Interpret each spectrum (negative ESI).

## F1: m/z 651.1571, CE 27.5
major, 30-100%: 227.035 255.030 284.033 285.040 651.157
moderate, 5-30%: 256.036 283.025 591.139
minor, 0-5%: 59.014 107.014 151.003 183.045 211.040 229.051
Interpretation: Ion C29H31O17-, likely [M-H]- of C29H32O17; structure open. Likely class: Flavonoids.
Peak assignments: 651.157 C29H31O17- (precursor); 591.139 C27H27O15- (loss of C2H4O2); 285.040 C15H9O6-; 284.033 C15H8O6-•; 227.035 C13H7O4-

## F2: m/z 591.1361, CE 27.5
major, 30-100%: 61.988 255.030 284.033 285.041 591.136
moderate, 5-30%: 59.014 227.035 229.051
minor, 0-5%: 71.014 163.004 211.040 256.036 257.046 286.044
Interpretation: Composition C27H27O15-; not identified further. Likely class: Flavonoids.
Peak assignments: 591.136 C27H27O15- (precursor); 285.041 C15H9O6-; 284.033 C15H8O6-•; 257.046 C14H9O5-; 229.051 C13H9O4-; 227.035 C13H7O4-; 71.014 C3H3O2-; 59.014 C2H3O2-

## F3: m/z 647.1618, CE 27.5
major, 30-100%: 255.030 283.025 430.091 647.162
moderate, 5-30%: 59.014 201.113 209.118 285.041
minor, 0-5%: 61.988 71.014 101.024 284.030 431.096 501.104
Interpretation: Ion C30H31O16-, likely [M-H]- of C30H32O16; structure open. Likely class: Flavonoids.
Peak assignments: 647.162 C30H31O16- (precursor); 501.104 C24H21O12- (loss of C6H10O4); 430.091 C21H18O10-•; 285.041 C15H9O6-; 209.118 C12H17O3-; 201.113 C10H17O4-; 101.024 C4H5O3-; 71.014 C3H3O2-; 59.014 C2H3O2-

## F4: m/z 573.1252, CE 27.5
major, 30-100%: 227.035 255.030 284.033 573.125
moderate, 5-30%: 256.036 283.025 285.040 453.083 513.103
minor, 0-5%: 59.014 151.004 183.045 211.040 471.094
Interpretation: Ion C27H25O14-, likely [M-H]- of C27H26O14; structure open. Likely class: Flavonoids.
Peak assignments: 573.125 C27H25O14- (precursor); 513.103 C25H21O12- (loss of C2H4O2); 453.083 C23H17O10- (loss of C4H8O4); 285.040 C15H9O6-; 284.033 C15H8O6-•; 227.035 C13H7O4-; 211.040 C13H7O3-; 183.045 C12H7O2-; 59.014 C2H3O2-

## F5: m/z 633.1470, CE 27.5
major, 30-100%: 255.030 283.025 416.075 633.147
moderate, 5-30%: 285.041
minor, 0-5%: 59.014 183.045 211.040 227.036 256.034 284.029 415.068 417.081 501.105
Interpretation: Ion C29H29O16-, likely [M-H]- of C29H30O16; structure open. Likely class: Flavonoids.
Peak assignments: 633.147 C29H29O16- (precursor); 416.075 C20H16O10-•; 285.041 C15H9O6-

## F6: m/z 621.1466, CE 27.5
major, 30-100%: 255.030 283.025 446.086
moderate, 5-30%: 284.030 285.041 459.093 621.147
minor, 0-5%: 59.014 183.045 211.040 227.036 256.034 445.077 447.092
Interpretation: Ion C28H29O16-, likely [M-H]- of C28H30O16; structure open. Likely class: Flavonoids.
Peak assignments: 621.147 C28H29O16- (precursor); 459.093 C22H19O11- (loss of C6H10O5); 446.086 C21H18O11-•; 285.041 C15H9O6-

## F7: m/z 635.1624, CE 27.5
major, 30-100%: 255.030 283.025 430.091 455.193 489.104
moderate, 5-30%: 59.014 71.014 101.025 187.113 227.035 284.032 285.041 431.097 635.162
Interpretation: Ion C29H31O16-, likely [M-H]- of C29H32O16; structure open. Likely class: Flavonoids.
Peak assignments: 635.162 C29H31O16- (precursor); 489.104 C23H21O12- (loss of C6H10O4); 431.097 C21H19O10-; 430.091 C21H18O10-•; 285.041 C15H9O6-; 284.032 C15H8O6-•; 227.035 C13H7O4-; 187.113 C13H15O-; 101.025 C4H5O3-; 71.014 C3H3O2-; 59.014 C2H3O2-

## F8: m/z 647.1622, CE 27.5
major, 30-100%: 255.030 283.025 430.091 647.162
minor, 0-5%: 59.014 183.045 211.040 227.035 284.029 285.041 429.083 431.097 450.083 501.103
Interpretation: Ion C30H31O16-, likely [M-H]- of C30H32O16; structure open. Likely class: Flavonoids.
Peak assignments: 647.162 C30H31O16- (precursor); 430.091 C21H18O10-•; 285.041 C15H9O6-; 59.014 C2H3O2-

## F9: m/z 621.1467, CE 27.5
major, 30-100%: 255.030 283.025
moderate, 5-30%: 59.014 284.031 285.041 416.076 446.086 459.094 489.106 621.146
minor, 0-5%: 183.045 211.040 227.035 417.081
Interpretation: Ion C28H29O16-, likely [M-H]- of C28H30O16; structure open. Likely class: Flavonoids.
Peak assignments: 621.146 C28H29O16- (precursor); 489.106 C23H21O12- (loss of C5H8O4); 459.094 C22H19O11- (loss of C6H10O5); 446.086 C21H18O11-•; 416.076 C20H16O10-•; 285.041 C15H9O6-; 59.014 C2H3O2-

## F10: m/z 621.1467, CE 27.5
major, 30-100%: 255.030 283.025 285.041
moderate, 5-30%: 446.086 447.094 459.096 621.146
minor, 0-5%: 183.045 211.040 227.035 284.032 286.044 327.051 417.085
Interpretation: Ion C28H29O16-, likely [M-H]- of C28H30O16; structure open. Likely class: Flavonoids.
Peak assignments: 621.146 C28H29O16- (precursor); 459.096 C22H19O11- (loss of C6H10O5); 447.094 C21H19O11- (loss of C7H10O5); 446.086 C21H18O11-•; 285.041 C15H9O6-

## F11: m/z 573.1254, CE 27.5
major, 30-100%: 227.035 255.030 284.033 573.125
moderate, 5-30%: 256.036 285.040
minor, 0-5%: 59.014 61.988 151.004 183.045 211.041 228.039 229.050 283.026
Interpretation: Ion C27H25O14-, likely [M-H]- of C27H26O14; structure open. Likely class: Flavonoids.
Peak assignments: 573.125 C27H25O14- (precursor); 285.040 C15H9O6-; 284.033 C15H8O6-•; 227.035 C13H7O4-

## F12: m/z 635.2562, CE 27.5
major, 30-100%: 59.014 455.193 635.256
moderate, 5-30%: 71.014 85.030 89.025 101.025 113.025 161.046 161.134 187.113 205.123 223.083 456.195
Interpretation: Composition C28H43O16-; not identified further.
Peak assignments: 635.256 C28H43O16- (precursor); 455.193 C22H31O10- (loss of C6H12O6); 223.083 C8H15O7-; 205.123 C13H17O2-; 187.113 C13H15O-; 161.134 C12H17-; 161.046 C6H9O5-; 113.025 C5H5O3-; 101.025 C4H5O3-; 89.025 C3H5O3-; 85.030 C4H5O2-; 71.014 C3H3O2-; 59.014 C2H3O2-

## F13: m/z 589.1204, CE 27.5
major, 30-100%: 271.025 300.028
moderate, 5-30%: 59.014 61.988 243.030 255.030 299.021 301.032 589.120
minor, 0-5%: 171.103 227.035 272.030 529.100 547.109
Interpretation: Ion C27H25O15-, likely [M-H]- of C27H26O15; structure open. Likely class: Flavonoids.
Structure candidates for C27H26O15 [M-H]-, most likely first: 0.08 Quercetin 3-(2'',3'',4''-triacetylgalactoside), CC(=O)OC1C(CO)OC(Oc2c(-c3ccc(O)c(O)c3)oc3cc(O)cc(O)c3c2=O)C(OC(C)=O)C1OC(C)=O; 0.03 CC(=O)OCC1OC(Oc2c(-c3ccc(O)c(O)c3)oc3cc(O)cc(O)c3c2=O)C(OC(C)=O)C(OC(C)=O)C1O (in silico); 0.89 something else
Peak assignments: 589.120 C27H25O15- (precursor); 547.109 C25H23O14- (loss of C2H2O); 529.100 C25H21O13- (loss of C2H4O2); 300.028 C15H8O7-•; 243.030 C13H7O5-; 171.103 C9H15O3-; 59.014 C2H3O2-

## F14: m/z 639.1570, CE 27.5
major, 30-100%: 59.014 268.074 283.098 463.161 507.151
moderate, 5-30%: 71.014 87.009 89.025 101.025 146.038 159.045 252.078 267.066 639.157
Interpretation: Tentative composition C28H31O17-.
Peak assignments: 639.157 C28H31O17- (precursor); 507.151 C24H27O12- (loss of C4H4O5); 463.161 C23H27O10- (loss of C5H4O7); 283.098 C17H15O4-; 268.074 C16H12O4-•; 267.066 C16H11O4-; 159.045 C10H7O2-; 101.025 C4H5O3-; 89.025 C3H5O3-; 87.009 C3H3O3-; 71.014 C3H3O2-; 59.014 C2H3O2-

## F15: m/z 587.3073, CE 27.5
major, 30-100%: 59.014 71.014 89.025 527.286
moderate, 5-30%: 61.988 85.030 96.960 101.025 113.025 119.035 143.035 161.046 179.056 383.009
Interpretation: Composition C29H47O12-; not identified further.
Peak assignments: 527.286 C27H43O10- (loss of C2H4O2); 179.056 C6H11O6-; 161.046 C6H9O5-; 143.035 C6H7O4-; 119.035 C4H7O4-; 113.025 C5H5O3-; 101.025 C4H5O3-; 89.025 C3H5O3-; 85.030 C4H5O2-; 71.014 C3H3O2-; 59.014 C2H3O2-

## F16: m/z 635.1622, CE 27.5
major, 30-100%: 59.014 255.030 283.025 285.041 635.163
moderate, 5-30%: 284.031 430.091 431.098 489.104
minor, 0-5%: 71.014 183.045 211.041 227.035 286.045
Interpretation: Ion C29H31O16-, likely [M-H]- of C29H32O16; structure open. Likely class: Flavonoids.
Peak assignments: 635.163 C29H31O16- (precursor); 489.104 C23H21O12- (loss of C6H10O4); 431.098 C21H19O10-; 430.091 C21H18O10-•; 285.041 C15H9O6-; 227.035 C13H7O4-; 59.014 C2H3O2-

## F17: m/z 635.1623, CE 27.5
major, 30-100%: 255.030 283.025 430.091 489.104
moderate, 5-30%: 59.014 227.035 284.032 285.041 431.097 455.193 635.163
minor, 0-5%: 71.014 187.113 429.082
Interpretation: Ion C29H31O16-, likely [M-H]- of C29H32O16; structure open. Likely class: Flavonoids.
Peak assignments: 635.163 C29H31O16- (precursor); 489.104 C23H21O12- (loss of C6H10O4); 430.091 C21H18O10-•; 285.041 C15H9O6-; 284.032 C15H8O6-•; 227.035 C13H7O4-; 187.113 C13H15O-; 71.014 C3H3O2-; 59.014 C2H3O2-

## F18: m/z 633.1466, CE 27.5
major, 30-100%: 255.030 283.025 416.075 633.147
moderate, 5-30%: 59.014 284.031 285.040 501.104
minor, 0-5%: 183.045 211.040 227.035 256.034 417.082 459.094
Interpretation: Ion C29H29O16-, likely [M-H]- of C29H30O16; structure open. Likely class: Flavonoids.
Peak assignments: 633.147 C29H29O16- (precursor); 501.104 C24H21O12- (loss of C5H8O4); 416.075 C20H16O10-•; 285.040 C15H9O6-; 59.014 C2H3O2-

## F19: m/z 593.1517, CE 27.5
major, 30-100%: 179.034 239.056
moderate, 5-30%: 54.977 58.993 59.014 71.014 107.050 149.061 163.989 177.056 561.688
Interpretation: Composition C27H29O15-; not identified further.
Peak assignments: 239.056 C11H11O6-; 179.034 C9H7O4-; 177.056 C10H9O3-; 149.061 C9H9O2-; 107.050 C7H7O-; 71.014 C3H3O2-; 59.014 C2H3O2-

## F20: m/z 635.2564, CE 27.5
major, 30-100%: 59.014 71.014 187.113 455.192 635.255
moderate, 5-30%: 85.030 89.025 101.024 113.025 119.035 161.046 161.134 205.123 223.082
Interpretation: Composition C28H43O16-; not identified further.
Peak assignments: 635.255 C28H43O16- (precursor); 455.192 C22H31O10- (loss of C6H12O6); 223.082 C8H15O7-; 205.123 C13H17O2-; 187.113 C13H15O-; 161.134 C12H17-; 161.046 C6H9O5-; 119.035 C4H7O4-; 113.025 C5H5O3-; 101.024 C4H5O3-; 89.025 C3H5O3-; 85.030 C4H5O2-; 71.014 C3H3O2-; 59.014 C2H3O2-

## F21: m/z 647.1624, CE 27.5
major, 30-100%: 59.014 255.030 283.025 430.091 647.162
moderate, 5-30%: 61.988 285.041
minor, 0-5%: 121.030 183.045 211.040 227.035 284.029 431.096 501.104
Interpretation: Ion C30H31O16-, likely [M-H]- of C30H32O16; structure open. Likely class: Flavonoids.
Peak assignments: 647.162 C30H31O16- (precursor); 501.104 C24H21O12- (loss of C6H10O4); 430.091 C21H18O10-•; 285.041 C15H9O6-; 121.030 C7H5O2-; 59.014 C2H3O2-

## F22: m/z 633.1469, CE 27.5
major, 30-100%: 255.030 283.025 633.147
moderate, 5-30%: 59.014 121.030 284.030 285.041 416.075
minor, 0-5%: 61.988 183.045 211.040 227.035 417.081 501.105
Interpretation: Ion C29H29O16-, likely [M-H]- of C29H30O16; structure open. Likely class: Flavonoids.
Peak assignments: 633.147 C29H29O16- (precursor); 501.105 C24H21O12- (loss of C5H8O4); 416.075 C20H16O10-•; 285.041 C15H9O6-; 121.030 C7H5O2-; 59.014 C2H3O2-

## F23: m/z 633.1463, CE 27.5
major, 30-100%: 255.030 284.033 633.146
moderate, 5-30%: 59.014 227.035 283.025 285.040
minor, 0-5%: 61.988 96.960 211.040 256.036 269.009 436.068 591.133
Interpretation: Ion C29H29O16-, likely [M-H]- of C29H30O16; structure open. Likely class: Flavonoids.
Peak assignments: 633.146 C29H29O16- (precursor); 285.040 C15H9O6-; 284.033 C15H8O6-•; 227.035 C13H7O4-; 59.014 C2H3O2-

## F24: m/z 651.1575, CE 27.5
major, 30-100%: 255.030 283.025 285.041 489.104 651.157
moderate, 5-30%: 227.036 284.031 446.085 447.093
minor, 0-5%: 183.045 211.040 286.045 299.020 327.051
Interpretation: Ion C29H31O17-, likely [M-H]- of C29H32O17; structure open. Likely class: Flavonoids.
Structure candidates for C29H32O17 [M-H]-, most likely first: 0.24 CC(=O)OCC1OC(Oc2c(-c3ccc(O)cc3)oc3cc(OC4OC(CO)C(O)C(O)C4O)cc(O)c3c2=O)C(O)C(O)C1O; 0.10 2''-Acetylpaeonoside, CC(=O)OC1C(Oc2c(-c3ccc(O)cc3)oc3cc(OC4OC(CO)C(O)C(O)C4O)cc(O)c3c2=O)OC(CO)C(O)C1O; 0.66 something else
Peak assignments: 651.157 C29H31O17- (precursor); 489.104 C23H21O12- (loss of C6H10O5); 447.093 C21H19O11-; 446.085 C21H18O11-•; 327.051 C17H11O7-; 285.041 C15H9O6-; 227.036 C13H7O4-

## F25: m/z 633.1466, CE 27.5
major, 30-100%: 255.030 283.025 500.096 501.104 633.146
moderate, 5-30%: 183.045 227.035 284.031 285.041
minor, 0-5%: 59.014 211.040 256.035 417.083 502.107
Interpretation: Ion C29H29O16-, likely [M-H]- of C29H30O16; structure open. Likely class: Flavonoids.
Peak assignments: 633.146 C29H29O16- (precursor); 501.104 C24H21O12- (loss of C5H8O4); 500.096 C24H20O12-•; 285.041 C15H9O6-; 227.035 C13H7O4-; 211.040 C13H7O3-; 183.045 C12H7O2-; 59.014 C2H3O2-

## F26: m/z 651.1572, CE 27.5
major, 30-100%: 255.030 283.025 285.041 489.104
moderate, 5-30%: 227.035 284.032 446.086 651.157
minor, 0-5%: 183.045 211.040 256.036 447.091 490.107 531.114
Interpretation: Ion C29H31O17-, likely [M-H]- of C29H32O17; structure open. Likely class: Flavonoids.
Structure candidates for C29H32O17 [M-H]-, most likely first: 0.24 CC(=O)OCC1OC(Oc2c(-c3ccc(O)cc3)oc3cc(OC4OC(CO)C(O)C(O)C4O)cc(O)c3c2=O)C(O)C(O)C1O; 0.10 2''-Acetylpaeonoside, CC(=O)OC1C(Oc2c(-c3ccc(O)cc3)oc3cc(OC4OC(CO)C(O)C(O)C4O)cc(O)c3c2=O)OC(CO)C(O)C1O; 0.66 something else
Peak assignments: 651.157 C29H31O17- (precursor); 531.114 C25H23O13- (loss of C4H8O4); 489.104 C23H21O12- (loss of C6H10O5); 446.086 C21H18O11-•; 285.041 C15H9O6-; 284.032 C15H8O6-•; 227.035 C13H7O4-; 183.045 C12H7O2-

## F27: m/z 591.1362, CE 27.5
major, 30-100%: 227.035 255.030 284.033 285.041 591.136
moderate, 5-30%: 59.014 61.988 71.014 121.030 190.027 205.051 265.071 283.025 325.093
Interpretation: Composition C27H27O15-; not identified further. Likely class: Flavonoids.
Peak assignments: 591.136 C27H27O15- (precursor); 325.093 C15H17O8-; 285.041 C15H9O6-; 284.033 C15H8O6-•; 265.071 C13H13O6-; 227.035 C13H7O4-; 205.051 C11H9O4-; 190.027 C10H6O4-•; 121.030 C7H5O2-; 71.014 C3H3O2-; 59.014 C2H3O2-

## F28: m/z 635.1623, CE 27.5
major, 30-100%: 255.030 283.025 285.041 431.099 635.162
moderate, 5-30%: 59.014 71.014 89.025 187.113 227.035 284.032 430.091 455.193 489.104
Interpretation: Ion C29H31O16-, likely [M-H]- of C29H32O16; structure open. Likely class: Flavonoids.
Peak assignments: 635.162 C29H31O16- (precursor); 489.104 C23H21O12- (loss of C6H10O4); 431.099 C21H19O10-; 430.091 C21H18O10-•; 285.041 C15H9O6-; 227.035 C13H7O4-; 187.113 C13H15O-; 89.025 C3H5O3-; 71.014 C3H3O2-; 59.014 C2H3O2-

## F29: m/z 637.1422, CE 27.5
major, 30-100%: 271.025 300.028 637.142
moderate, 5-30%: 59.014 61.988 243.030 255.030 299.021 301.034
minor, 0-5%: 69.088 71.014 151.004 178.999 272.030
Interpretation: Composition C28H29O17-; not identified further. Likely class: Flavonoids.
Peak assignments: 637.142 C28H29O17- (precursor); 300.028 C15H8O7-•; 243.030 C13H7O5-; 59.014 C2H3O2-

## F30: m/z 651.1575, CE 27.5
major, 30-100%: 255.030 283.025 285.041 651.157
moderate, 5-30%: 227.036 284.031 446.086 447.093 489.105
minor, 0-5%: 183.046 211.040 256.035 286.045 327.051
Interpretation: Ion C29H31O17-, likely [M-H]- of C29H32O17; structure open. Likely class: Flavonoids.
Structure candidates for C29H32O17 [M-H]-, most likely first: 0.24 CC(=O)OCC1OC(Oc2c(-c3ccc(O)cc3)oc3cc(OC4OC(CO)C(O)C(O)C4O)cc(O)c3c2=O)C(O)C(O)C1O; 0.10 2''-Acetylpaeonoside, CC(=O)OC1C(Oc2c(-c3ccc(O)cc3)oc3cc(OC4OC(CO)C(O)C(O)C4O)cc(O)c3c2=O)OC(CO)C(O)C1O; 0.66 something else
Peak assignments: 651.157 C29H31O17- (precursor); 489.105 C23H21O12- (loss of C6H10O5); 447.093 C21H19O11-; 446.086 C21H18O11-•; 285.041 C15H9O6-; 227.036 C13H7O4-; 183.046 C12H7O2-

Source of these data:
Study organism: Aconitum carmichaelii
Instrument: Q Exactive
Study: Reference metabolome of Aconitum carmichaelii, several tissues, redundant spectra removed
